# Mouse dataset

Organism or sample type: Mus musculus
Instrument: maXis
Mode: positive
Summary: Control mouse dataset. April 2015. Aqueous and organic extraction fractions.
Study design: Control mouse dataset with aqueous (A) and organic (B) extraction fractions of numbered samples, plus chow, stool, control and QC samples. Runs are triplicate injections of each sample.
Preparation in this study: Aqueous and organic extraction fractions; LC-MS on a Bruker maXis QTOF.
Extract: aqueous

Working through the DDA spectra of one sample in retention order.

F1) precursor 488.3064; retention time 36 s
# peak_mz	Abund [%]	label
102.056	7	C4H8NO2+
129.102	18
130.087	24	C6H12NO2+
137.043	7
147.112	60	C6H15N2O2+
187.107	10	C8H15N2O3+
197.130	15
201.123	9	C9H17N2O3+
215.139	100	C10H19N2O3+
216.141	12
225.123	18	C11H17N2O3+
243.133	37	C11H19N2O4+
246.180	31	C11H24N3O3+
247.185	14
268.114	7	C8H18N3O7+
359.261	17
470.297	15	C22H40N5O6+ (loss of H2O)
488.305	54	C22H42N5O7+ (precursor)
Call: C22H42N5O7+; most likely C22H41N5O7 as [M+H]+. No structure assigned. Likely class: Polypeptides.
Structure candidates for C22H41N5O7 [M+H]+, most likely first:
  CC(C)CC(NC(=O)C(N)CCC(=O)O)C(=O)NC(C(=O)NC(CCCCN)C(=O)O)C(C)C (in silico) 0.08
  CCC(C)C(NC(=O)C(N)CCC(=O)O)C(=O)NC(C(=O)NC(CCCCN)C(=O)O)C(C)C (in silico) 0.07
  not listed 0.85

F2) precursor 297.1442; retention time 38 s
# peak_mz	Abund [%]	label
103.053	16	C8H7+ (loss of C6H14N2O5)
110.069	14
120.079	56
126.055	55	C6H8NO2+ (loss of C8H13NO3)
129.101	22
132.075	17
136.076	16	C8H10NO+ (loss of C6H11NO4)
147.111	15
164.070	16	C9H10NO2+ (loss of C5H11NO3)
179.116	13
184.077	17
192.101	100	C11H14NO2+ (loss of C3H7NO3)
193.105	17
194.117	35	C11H16NO2+ (loss of C3H5NO3)
210.113	70	C11H16NO3+ (loss of C3H5NO2)
255.134	27	C12H19N2O4+ (loss of C2H2O)
262.073	17
297.143	83	C14H21N2O5+ (precursor)
Call: Ion formula probably C14H21N2O5+.

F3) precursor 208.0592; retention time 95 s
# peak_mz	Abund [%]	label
94.068	4
96.041	11
106.065	8	C7H8N+ (loss of C3H2O4)
107.047	7
116.048	27	C8H6N+ (loss of C2H4O4)
117.047	7
120.041	6
134.059	26	C8H8NO+ (loss of C2H2O3)
143.001	4
144.043	41	C9H6NO+ (loss of CH2O2 + H2O)
145.014	4
145.047	5
146.032	5
148.035	6
149.117	4
162.054	100	C9H8NO2+ (loss of CH2O2)
163.057	11
167.077	4
Call: C10H10NO4+; most likely C10H9NO4 as [M+H]+. No structure assigned. Likely class: Indoles and derivatives.
Structure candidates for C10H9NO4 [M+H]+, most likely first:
  2-(7-hydroxy-2-oxo-1,3-dihydroindol-3-yl)acetic acid, O=C(O)CC1C(=O)Nc2c(O)cccc21 0.14
  2-(6-hydroxy-2-oxo-1,3-dihydroindol-3-yl)acetic acid, O=C(O)CC1C(=O)Nc2cc(O)ccc21 0.05
  2-(5-hydroxy-2-oxo-1,3-dihydroindol-3-yl)acetic acid, O=C(O)CC1C(=O)Nc2ccc(O)cc21 (in silico) 0.03
  not listed 0.78

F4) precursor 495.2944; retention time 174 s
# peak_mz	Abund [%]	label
110.069	4
112.111	9	C7H14N+
120.079	4
129.100	5
136.074	6	C6H8N4+•
155.117	11	C8H15N2O+
225.090	8	C15H13O2+
229.200	5
253.086	6	C16H13O3+
271.096	5
350.175	7	C22H24NO3+ (loss of C6H15N3O)
421.212	13	C25H29N2O4+ (loss of C3H10N2)
452.255	8	C26H34N3O4+ (loss of C2H5N)
466.268	32	C27H36N3O4+ (loss of CH3N)
467.268	10
478.269	12	C28H36N3O4+ (loss of NH3)
479.269	5
495.296	100	C28H39N4O4+ (precursor)
Call: C28H39N4O4+; most likely C28H38N4O4 as [M+H]+. No structure assigned.
Structure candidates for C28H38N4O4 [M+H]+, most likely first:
  O=C1CC2NCCCNCCCCN(CCCN1)C(=O)CCc1ccc(O)c(c1)Oc1ccc2cc1 (in silico) 0.14
  O=C1CC2NCCCNCCCCN(CCCN1)C(=O)C(Cc1ccc(O)cc1)c1cc2ccc1O (in silico) 0.03
  not listed 0.83

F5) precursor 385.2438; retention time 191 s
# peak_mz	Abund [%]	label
110.071	71	C5H8N3+
115.086	28	C5H11N2O+
120.080	100
127.085	36
129.100	64
130.062	29
136.075	37	C8H10NO+
147.111	35
148.113	32
155.082	30
158.091	41	C6H12N3O2+
173.128	30	C8H17N2O2+
175.118	37	C6H15N4O2+
207.118	25
227.105	30	C15H15O2+ (loss of C3H18N4O3)
244.165	35	C11H22N3O3+ (loss of C7H11NO2)
253.094	27	C12H15NO5+•
258.153	30
Call: Composition C18H33N4O5+; not identified further. Another ion of the same compound would help confirm this.

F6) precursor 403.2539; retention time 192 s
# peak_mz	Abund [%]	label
110.070	19	C5H8N3+
118.086	18	C5H12NO2+
120.080	21
129.101	23
155.117	13	C8H15N2O+
157.133	100	C8H17N2O+
158.134	15
173.128	44	C8H17N2O2+
183.114	13
185.127	37	C9H17N2O2+
187.142	16
201.123	42	C9H17N2O3+
212.104	13
215.138	19	C10H19N2O3+ (loss of C8H16N2O3)
219.133	76	C9H19N2O4+ (loss of C9H16N2O2)
229.120	14	C15H17O2+ (loss of C3H18N4O4)
286.175	13	C13H24N3O4+ (loss of C5H11NO2)
314.206	21	C15H28N3O4+ (loss of C3H7NO2)
Call: C18H35N4O6+; most likely C18H34N4O6 as [M+H]+. No structure assigned. Likely class: Polypeptides.
Structure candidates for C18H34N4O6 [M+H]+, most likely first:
  CC(C)CC(NC(=O)C(C)N)C(=O)NC(C(=O)NC(C(=O)O)C(C)C)C(C)O (in silico) 0.08
  CCC(C)C(NC(=O)C(C)N)C(=O)NC(C(=O)NC(C(=O)O)C(C)C)C(C)O (in silico) 0.04
  not listed 0.88

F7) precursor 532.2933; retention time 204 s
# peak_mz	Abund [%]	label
110.069	15
120.077	16
132.101	20	C6H14NO2+
143.118	18	C7H15N2O+
147.076	24	C5H11N2O3+
159.075	25
173.090	19
173.127	31	C8H17N2O2+
185.166	26
201.087	28	C8H13N2O4+
201.122	21	C9H17N2O3+
215.138	68	C10H19N2O3+
219.133	48	C9H19N2O4+
243.133	100	C11H19N2O4+
244.139	22
290.168	15
314.170	28	C14H24N3O5+
401.203	16
Call: C23H42N5O9+; most likely C23H41N5O9 as [M+H]+. No structure assigned. Likely class: Carboxylic acids and derivatives.
Structure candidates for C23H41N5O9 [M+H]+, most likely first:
  CCC(C)C(N)C(=O)NC(CCC(=O)O)C(=O)NC(C)C(=O)NC(CO)C(=O)NC(CC(C)C)C(=O)O (in silico) 0.08
  CCC(C)C(N)C(=O)NC(CCC(=O)O)C(=O)NC(C)C(=O)NC(CO)C(=O)NC(C(=O)O)C(C)CC (in silico) 0.04
  not listed 0.88

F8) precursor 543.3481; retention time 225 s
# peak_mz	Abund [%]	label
110.070	19	C5H8N3+
120.079	40
129.102	21
130.048	38
143.119	20
147.076	100	C5H11N2O3+
187.106	18	C8H15N2O3+
199.180	89	C11H23N2O+
200.183	25
201.123	21	C9H17N2O3+
211.143	22	C11H19N2O2+
227.175	45	C12H23N2O2+
244.167	27
260.159	27	C11H22N3O4+
284.197	93	C14H26N3O3+
317.181	27	C13H25N4O5+
369.284	20	C19H37N4O3+ (loss of C6H10N2O4)
397.278	20	C20H37N4O4+ (loss of C5H10N2O3)
Call: C25H47N6O7+; most likely C25H46N6O7 as [M+H]+. No structure assigned.

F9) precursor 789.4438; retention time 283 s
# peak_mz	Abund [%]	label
120.080	29
167.079	15	C6H9N5O+•
171.111	15	C8H15N2O2+
185.091	24	C8H13N2O3+
270.180	18	C13H24N3O3+
280.165	32	C14H22N3O3+
298.175	49
318.182	19
397.242	28
472.275	100	C21H38N5O7+
473.279	25
597.338	29
598.340	14	C28H48N5O9+ (loss of C10H13N3O)
615.346	22
619.342	29
714.419	18	C36H56N7O8+ (loss of C2H5NO2)
715.413	13	C35H55N8O8+ (loss of C3H6O2)
789.449	34	C38H61N8O10+ (precursor)
Call: C38H61N8O10+; most likely C38H60N8O10 as [M+H]+. No structure assigned. Likely class: Polypeptides.

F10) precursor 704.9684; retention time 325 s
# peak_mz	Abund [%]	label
102.053	33
110.071	47
120.081	41
129.102	100
136.075	78	C8H10NO+
157.097	30	C7H13N2O2+
186.123	43	C8H16N3O2+
187.143	67	C9H19N2O2+
189.087	29	C7H13N2O4+
201.124	28	C9H17N2O3+
215.135	70	C11H17F2N2+
240.135	30	C8H19FN3O4+
242.152	27
251.144	30
260.107	87
261.158	29
453.802	25
668.902	37
Call: Best formula C18H21BrF2N4O16 as [M+K]+; not identified further.

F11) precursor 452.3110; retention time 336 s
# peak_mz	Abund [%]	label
105.071	3
110.070	51	C5H8N3+
111.072	4
120.074	3
139.049	3	C6H7N2O2+
140.073	5
145.098	4
156.077	36	C6H10N3O2+
157.078	4
159.117	3
177.053	3	C10H9O3+
378.201	3
391.211	4
406.306	39	C23H40N3O3+ (loss of CH2O2)
407.305	11
408.322	9	C23H42N3O3+ (loss of CO2)
435.291	5
452.310	100	C24H42N3O5+ (precursor)
Call: C24H42N3O5+; most likely C24H41N3O5 as [M+H]+. No structure assigned. Likely class: Carboxylic acids and derivatives.
Structure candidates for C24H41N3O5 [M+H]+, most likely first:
  O=C(O)CCCCCCCCCCCCCCCCC(=O)NC(Cc1cnc[nH]1)C(=O)O (in silico) 0.12
  O=C(CCCCCCCC1OC1CCCCCCCCO)NC(Cc1cnc[nH]1)C(=O)O (in silico) 0.04
  not listed 0.84

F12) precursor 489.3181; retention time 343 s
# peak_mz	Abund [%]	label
119.085	43	C9H11+
145.100	75	C11H13+
147.118	61
157.100	46	C12H13+
159.116	97	C12H15+
161.132	100	C12H17+
163.148	51	C12H19+
171.116	51	C13H15+
173.132	84	C13H17+
175.148	70	C13H19+
185.130	46
187.146	73
197.131	35	C15H17+
199.150	40
201.163	40	C15H21+
425.299	41
439.365	39
453.294	38
Call: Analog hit: Bridgesigenin A | CC1(CO)CC2C3=CCC4C5(C)CCC(O)C(C)(C)C5CCC4(C)C3(C)C3CC2(CC1O)C(=O)O3 | [M+H]+ | delta +1.9793 | +O -CH2. Likely C29H44O6, observed as [M+H]+. The formula is firmer than the structure.

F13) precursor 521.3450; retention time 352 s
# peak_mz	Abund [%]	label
133.102	35	C10H13+
145.100	57	C11H13+
147.115	59
159.115	100	C12H15+
161.131	31	C12H17+
173.132	73	C13H17+
175.149	92	C13H19+
187.145	78
201.127	42	C14H17O+
217.156	68
221.155	32
229.156	33	C16H21O+
409.308	32	C28H41O2+ (loss of C2H8O5)
411.291	39
419.290	34	C29H39O2+ (loss of CH10O5)
437.304	46	C29H41O3+ (loss of CH8O4)
439.320	31	C29H43O3+ (loss of CH6O4)
467.315	33	C30H43O4+ (loss of 3 H2O)
Call: C30H49O7+; most likely C30H48O7 as [M+H]+. No structure assigned.

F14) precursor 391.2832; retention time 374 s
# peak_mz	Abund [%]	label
133.100	18	C10H13+
135.116	17	C10H15+
145.101	19	C11H13+
147.116	26	C11H15+
149.131	14	C11H17+
159.116	56	C12H15+
161.131	30	C12H17+
173.132	26	C13H17+
175.148	14	C13H19+
185.132	15	C14H17+
195.138	15	C12H19O2+ (loss of C12H20O2)
199.147	16	C15H19+ (loss of C9H20O4)
213.163	17	C16H21+ (loss of C8H18O4)
337.251	23	C24H33O+ (loss of 3 H2O)
338.254	13
355.262	100	C24H35O2+ (loss of 2 H2O)
356.265	26
373.273	14	C24H37O3+ (loss of H2O)
Call: cholic acid, CC(CCC(=O)O)C1CCC2C3C(O)CC4CC(O)CCC4(C)C3CC(O)C12C or a close isomer (C24H40O5, [M+H-H2O]+). Likely class: Steroids and steroid derivatives.
Structure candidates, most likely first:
  3alpha,12alpha-Dihydroxy-5beta-chol-8-en-24-oic Acid, CC(CCC(=O)O)C1CCC2C3=C(CC(O)C21C)C1(C)CCC(O)CC1CC3 as [M+H]+ 0.16
  cholic acid, CC(CCC(=O)O)C1CCC2C3C(O)CC4CC(O)CCC4(C)C3CC(O)C12C as [M+H-H2O]+ 0.10
  avicholic acid, CC(CCC(=O)O)C1C(O)CC2C3C(O)CC4CC(O)CCC4(C)C3CCC21C as [M+H-H2O]+ 0.03
  not listed 0.71

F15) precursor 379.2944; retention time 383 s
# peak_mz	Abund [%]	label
147.079	36	C10H11O+
151.075	27	C9H11O2+
157.101	16	C12H13+
161.094	23
163.074	30	C10H11O2+
175.074	23	C11H11O2+
175.112	33	C12H15O+
185.096	16	C13H13O+ (loss of C9H26N2O2)
185.133	17
189.127	22	C13H17O+ (loss of C9H22N2O2)
203.107	28	C13H15O2+ (loss of C9H24N2O)
227.180	20
245.189	45	C17H25O+ (loss of C5H14N2O2)
255.171	20
273.184	40
344.257	100	C22H34NO2+ (loss of H2O + NH3)
345.260	22
361.283	79	C22H37N2O2+ (loss of H2O)
Call: Composition C22H39N2O3+; not identified further.

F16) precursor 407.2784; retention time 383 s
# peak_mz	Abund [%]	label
147.117	27	C11H15+
157.099	22
159.117	24	C12H15+
163.110	25
213.162	29	C16H21+ (loss of C8H18O5)
227.142	26
229.158	22	C16H21O+ (loss of C8H18O4)
231.169	35
243.138	67
245.154	24	C16H21O2+ (loss of C8H18O3)
271.170	25
307.241	43	C23H31+ (loss of CH8O5)
335.236	27	C24H31O+ (loss of H8O4)
336.237	22
353.245	100	C24H33O2+ (loss of 3 H2O)
354.249	26
355.262	22
371.259	28	C24H35O3+ (loss of 2 H2O)
Call: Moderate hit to 3-alpha-7-beta-12-keto, CC(CCC(=O)O)C1CCC2C3C(O)CC4CC(O)CCC4(C)C3CC(=O)C12C; C24H38O5 as [M+H]+. The formula is firmer than the structure. (Steroids and steroid derivatives)

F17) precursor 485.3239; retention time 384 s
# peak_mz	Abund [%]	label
107.084	29	C8H11+
121.098	32
133.100	39	C10H13+
145.099	51
147.114	45
159.115	46	C12H15+
161.131	100	C12H17+
163.147	32	C12H19+
173.131	73	C13H17+
175.147	39	C13H19+
185.133	32	C14H17+
187.147	57	C14H19+
189.163	35	C14H21+
201.162	71	C15H21+
202.167	34
219.170	34
233.151	34	C15H21O2+
467.318	53
Call: Composition C30H45O5+; not identified further. Likely class: Prenol lipids.

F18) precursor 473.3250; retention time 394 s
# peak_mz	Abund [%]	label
119.085	46	C9H11+
121.098	47
133.101	42	C10H13+
145.100	44	C11H13+
159.116	100	C12H15+
161.132	61	C12H17+
171.116	49	C13H15+
173.132	90	C13H17+
175.146	54	C13H19+
187.146	47	C14H19+
199.147	74	C15H19+
213.162	53	C16H21+
217.158	44	C15H21O+
231.172	44
397.272	92	C26H37O3+ (loss of C3H8O2)
431.274	51
437.301	57	C29H41O3+ (loss of 2 H2O)
455.313	90	C29H43O4+ (loss of H2O)
Call: Composition C29H45O5+; not identified further.

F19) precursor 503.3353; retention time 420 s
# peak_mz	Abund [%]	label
157.101	46	C12H13+
159.117	69
161.133	79
173.131	73	C13H17+
175.150	46
185.132	52	C14H17+
187.147	62	C14H19+
199.149	63
203.143	64	C14H19O+
217.157	50	C15H21O+
221.152	45	C14H21O2+
233.150	47
235.166	47
247.167	62	C16H23O2+
421.306	81	C29H41O2+ (loss of CH6O4)
439.320	50	C29H43O3+ (loss of CH2O2 + H2O)
449.304	100	C30H41O3+ (loss of 3 H2O)
467.314	74	C30H43O4+ (loss of 2 H2O)
Call: Composition C30H47O6+; not identified further.

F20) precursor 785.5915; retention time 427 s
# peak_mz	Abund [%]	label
149.132	5	C11H17+
161.131	5	C12H17+
175.148	4	C13H19+
181.122	3
189.165	3
195.138	4
221.152	5	C14H21O2+
243.210	4	C18H27+
247.173	4
275.199	4	C18H27O2+
327.265	3
339.268	11	C24H35O+
355.259	8	C24H35O2+
357.278	100	C24H37O2+
358.281	28
373.272	7	C24H37O3+
375.291	4
391.285	4
Call: Composition C48H81O8+; not identified further. Likely class: Steroids and steroid derivatives.
Structure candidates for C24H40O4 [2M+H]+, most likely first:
  Deoxycholic acid, CC(CCC(=O)O)C1CCC2C3CCC4CC(O)CCC4(C)C3CC(O)C12C 0.30
  ChenoDeoxyCholic acid, CC(CCC(=O)O)C1CCC2C3C(O)CC4CC(O)CCC4(C)C3CCC12C 0.13
  Hyodeoxycholic acid, CC(CCC(=O)O)C1CCC2C3CC(O)C4CC(O)CCC4(C)C3CCC12C 0.05
  CC(CCC(=O)O)C1CCC2C3CCC4CC(O)CCC4(C)C3C(O)CC12C 0.04
  1beta,3alpha-Dihydroxy-5beta-cholan-24-oic Acid, CC(CCC(=O)O)C1CCC2C3CCC4CC(O)CC(O)C4(C)C3CCC12C 0.03
  not listed 0.45

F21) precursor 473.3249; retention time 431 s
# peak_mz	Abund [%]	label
135.116	65	C10H15+
145.100	100	C11H13+
147.116	70	C11H15+
149.095	89	C10H13O+
159.117	54	C12H15+
161.131	61	C12H17+
173.132	58	C13H17+
175.148	50	C13H19+
185.132	90	C14H17+
187.147	97	C14H19+
199.147	70	C15H19+
201.163	74	C15H21+
209.154	46	C13H21O2+
217.158	54	C15H21O+
231.138	53	C15H19O2+
233.154	54	C15H21O2+
245.155	59
437.302	63	C29H41O3+ (loss of 2 H2O)
Call: C29H45O5+; most likely C29H44O5 as [M+H]+. No structure assigned.

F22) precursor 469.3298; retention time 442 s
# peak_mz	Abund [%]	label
95.084	47	C7H11+
119.086	39
135.116	53	C10H15+
145.102	40
147.117	51	C11H15+
149.132	42	C11H17+
159.117	100	C12H15+
173.131	50	C13H17+
175.147	47	C13H19+
185.133	64	C14H17+
189.164	46	C14H21+
201.162	48	C15H21+
211.148	39	C16H19+
229.157	41	C16H21O+
257.154	55	C17H21O2+
275.163	74	C17H23O3+ (loss of C13H22O)
303.194	46	C19H27O3+ (loss of C11H18O)
315.197	41
Call: Composition C30H45O4+; not identified further. Likely class: Prenol lipids.

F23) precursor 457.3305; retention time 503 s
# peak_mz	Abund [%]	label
119.085	24	C9H11+
145.101	24	C11H13+
147.116	28	C11H15+
149.095	100	C10H13O+
150.099	22
159.116	23	C12H15+
161.132	24	C12H17+
175.147	32	C13H19+
185.132	34	C14H17+
187.147	38	C14H19+
189.162	42	C14H21+
193.158	27	C13H21O+
199.147	22	C15H19+
231.138	40	C15H19O2+
233.154	30	C15H21O2+
411.324	28	C28H43O2+ (loss of CH2O2)
421.309	21	C29H41O2+ (loss of 2 H2O)
439.318	37	C29H43O3+ (loss of H2O)
Call: Composition C29H45O4+; not identified further.

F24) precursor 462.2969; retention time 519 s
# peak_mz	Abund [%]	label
95.081	12
98.981	20
119.086	14
121.097	11
151.076	13
155.012	13
184.074	27	C12H10NO+
189.132	14
233.141	11	C14H19NO2+•
290.283	100	C20H36N+ (loss of C3H9O6P)
291.285	13
308.292	75	C20H38NO+ (loss of C3H7O5P)
309.296	17
388.259	18	C20H39NO4P+ (loss of C3H6O2)
389.260	11
425.334	11
444.288	13	C23H43NO5P+ (loss of H2O)
462.300	35	C23H45NO6P+ (precursor)
Call: Composition C23H45NO6P+; not identified further. Likely class: Glycerophospholipids.

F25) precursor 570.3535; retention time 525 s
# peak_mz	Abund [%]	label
104.106	17	C5H14NO+
125.000	9
184.073	100	C5H15NO4P+
185.076	9
509.262	4
568.341	8
570.353	10	C30H53NO7P+ (precursor)
Call: LPC 22:5, C30H52NO7P, [M+H]+; lysophosphatidylcholine by its class-specific fragments.

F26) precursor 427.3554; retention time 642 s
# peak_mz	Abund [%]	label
105.067	29
119.086	32
135.116	32	C10H15+
147.116	42	C11H15+
149.131	38	C11H17+
159.115	37	C12H15+
161.133	58
173.131	31	C13H17+
175.148	77	C13H19+
177.162	56	C13H21+
187.146	52
189.163	100	C14H21+
201.163	82	C15H21+
203.179	27	C15H23+
215.180	35	C16H23+
293.177	35
311.189	40
341.183	36
Call: Composition C29H47O2+; not identified further.
